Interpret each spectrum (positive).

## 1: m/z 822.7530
[95.0852,15] "C7H11+"
[97.1009,6] "C7H13+"
[109.1009,12] "C8H13+"
[111.1167,5] "C8H15+"
[121.1010,5] "C9H13+"
[123.1167,9] "C9H15+"
[135.1168,5] "C10H15+"
[137.1325,5] "C10H17+"
[149.1323,3]
[151.1483,2]
[211.2055,11] "C14H27O+"
[237.2204,2]
[239.2369,10] "C16H31O+"
[247.2419,4]
[265.2525,11] "C18H33O+"
[285.2425,2]
[313.2734,3]
[521.4593,3]
[523.4720,83] "C33H63O4+"
[549.4877,100] "C35H65O4+"
[551.5031,14] "C35H67O4+"
[577.5190,67] "C37H69O4+"
Assignment: Lipid: TG 48:1 (C51H96O6, [M+NH4]+). RT = 27.6 min

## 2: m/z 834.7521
[95.0852,19] "C7H11+"
[97.1009,6] "C7H13+"
[109.1010,13] "C8H13+"
[121.1010,7] "C9H13+"
[123.1167,10] "C9H15+"
[135.1167,6] "C10H15+"
[137.1323,6] "C10H17+"
[225.2213,8] "C15H29O+"
[239.2370,7] "C16H31O+"
[263.2370,6] "C18H31O+"
[265.2526,3] "C18H33O+"
[299.2573,3] "C18H35O3+"
[313.2736,8] "C19H37O3+"
[339.2894,6] "C21H39O3+"
[523.4722,7] "C33H63O4+"
[535.4721,13] "C34H63O4+"
[537.4877,58] "C34H65O4+"
[545.4532,7]
[547.4718,6] "C35H63O4+"
[549.4878,5] "C35H65O4+"
[561.4874,56] "C36H65O4+"
[563.5028,11] "C36H67O4+"
[570.5468,21] "C35H72NO4+"
[575.5029,44] "C37H67O4+"
[577.5192,18] "C37H69O4+"
[589.5203,5] "C38H69O4+"
[592.5299,20] "C37H70NO4+"
[834.7532,100] "precursor"
Assignment: Composition C52H100NO6+; not identified further. Likely class: Glycerolipids. RT = 27.5 min

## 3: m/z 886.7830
[93.0695,6] "C7H9+"
[95.0852,23] "C7H11+"
[97.1009,7] "C7H13+"
[107.0852,6] "C8H11+"
[109.1009,17] "C8H13+"
[121.1011,11] "C9H13+"
[123.1167,11] "C9H15+"
[133.1012,4] "C10H13+"
[135.1168,9] "C10H15+"
[137.1324,5] "C10H17+"
[149.1325,7] "C11H17+"
[161.1323,5] "C12H17+"
[163.1481,6] "C12H19+"
[175.1485,4] "C13H19+"
[245.2262,5] "C18H29+"
[251.2368,4] "C17H31O+"
[253.2529,4] "C17H33O+"
[263.2368,16] "C18H31O+"
[265.2523,7] "C18H33O+"
[327.2886,4] "C20H39O3+"
[339.2889,5] "C21H39O3+"
[587.5032,28] "C38H67O4+"
[589.5187,100] "C38H69O4+"
[591.5350,20] "C38H71O4+"
[599.5035,49] "C39H67O4+"
[601.5177,17] "C39H69O4+"
[606.6185,4] "C40H80NO2+"
[613.5185,5] "C40H69O4+"
Assignment: [M+NH4]+ of TG 53:4, C56H100O6 (rule-based lipid annotation). RT = 27.6 min

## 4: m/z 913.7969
[93.0696,15] "C7H9+"
[95.0851,52] "C7H11+"
[97.1006,11] "C7H13+"
[107.0855,14] "C8H11+"
[109.1009,34] "C8H13+"
[121.1011,31] "C9H13+"
[123.1165,18] "C9H15+"
[133.1004,12] "C10H13+"
[135.1170,24] "C10H15+"
[137.1315,11] "C10H17+"
[149.1321,14] "C11H17+"
[163.1476,13] "C12H19+"
[263.2363,9] "C18H31O+"
[264.2398,10]
[265.2509,9]
[589.5121,9] "C33H69N2O6+"
[590.5219,23]
[599.5012,22]
[600.5081,40]
[601.5157,15] "C34H69N2O6+"
[602.5214,20]
[613.5110,13]
[614.5214,43]
[615.5338,57] "C40H71O4+"
[616.5383,100]
[618.5525,16]
[626.5148,10] "C40H68NO4+"
[633.6409,17]
Assignment: C57H105N2O6+ fits the precursor and fragments; [M+NH4]+ of C57H101NO6. Structure not assigned. RT = 27.6 min

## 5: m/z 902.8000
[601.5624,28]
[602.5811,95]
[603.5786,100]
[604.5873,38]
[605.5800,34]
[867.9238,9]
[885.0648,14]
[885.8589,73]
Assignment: Not annotated. RT = 27.7 min

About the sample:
Species: Homo sapiens
Instrument: LTQ Velos ETD
This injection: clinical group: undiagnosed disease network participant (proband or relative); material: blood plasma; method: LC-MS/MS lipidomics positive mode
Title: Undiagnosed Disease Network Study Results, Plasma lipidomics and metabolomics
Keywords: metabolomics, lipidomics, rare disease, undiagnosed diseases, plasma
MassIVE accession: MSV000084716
